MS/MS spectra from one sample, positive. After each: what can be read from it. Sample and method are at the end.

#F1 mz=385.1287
Top: 107.050 [C7H7O+]
High: 279.087 [C14H15O6+]; 219.066 [C12H11O4+]
Mid: 385.128 [C21H21O7+ precursor]; 325.108 [C19H17O5+ (loss of C2H4O2)]; 261.077 [C14H13O5+]; 209.082 [C11H13O4+]; 177.055 [C10H9O3+]
Low: 367.121; 357.137; 251.091 [C13H15O5+]; 247.062; 237.076 [C12H13O5+]; 233.082 [C13H13O4+]; 201.056 [C12H9O3+]; 191.070 [C11H11O3+]; 144.012; 70.066
ID: Ion formula probably C21H21O7+. RT = 8.6 min

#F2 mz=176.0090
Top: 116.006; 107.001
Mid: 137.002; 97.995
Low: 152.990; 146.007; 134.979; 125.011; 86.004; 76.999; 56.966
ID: No annotation. RT = 9.6 min

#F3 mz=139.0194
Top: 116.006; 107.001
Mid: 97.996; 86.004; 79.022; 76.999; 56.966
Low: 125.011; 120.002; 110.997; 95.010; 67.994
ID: Unknown. RT = 8.9 min

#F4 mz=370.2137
Top: 370.213 [C21H28N3O3+ precursor]
Mid: 352.203 [C21H26N3O2+ (loss of H2O)]; 334.191; 292.182 [C19H22N3+ (loss of C2H6O3)]; 278.166 [C18H20N3+ (loss of C3H8O3)]; 278.130
Low: 296.140 [C17H18N3O2+ (loss of C4H10O)]; 280.181 [C18H22N3+ (loss of C3H6O3)]; 236.119 [C15H14N3+]; 222.103 [C14H12N3+]; 200.830; 181.075 [C9H11NO3+•]; 178.057; 177.055 [C10H9O3+]
ID: C21H28N3O3+; most likely C21H27N3O3 as [M+H]+. No structure assigned. RT = 8.9 min

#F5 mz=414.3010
Top: 414.303 [C26H40NO3+ precursor]; 161.133 [C12H17+]; 81.071 [C6H9+]; 76.040 [C2H6NO2+]
High: 339.270 [C24H35O+ (loss of C2H5NO2)]; 321.259 [C24H33+ (loss of C2H7NO3)]; 215.180 [C16H23+]; 201.165 [C15H21+]; 175.149 [C13H19+]; 158.082 [C7H12NO3+]; 149.133 [C11H17+]; 147.117 [C11H15+]; 135.117 [C10H15+]; 133.102 [C10H13+]; 93.071 [C7H9+]
Mid: 177.129 [C12H17O+]; 121.102 [C9H13+]; 95.087 [C7H11+]
ID: Ion formula C26H40NO3+; adduct and structure open. May be an in-source fragment. RT = 8.7 min

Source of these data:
Source: Bacteroides thetaiotaomicron
Mass spectrometer: Q Exactive
Time: 24 h
Extract: methanol-water 1:1
Strain: VPI-5482
Treatment: chemical mixture added
Method: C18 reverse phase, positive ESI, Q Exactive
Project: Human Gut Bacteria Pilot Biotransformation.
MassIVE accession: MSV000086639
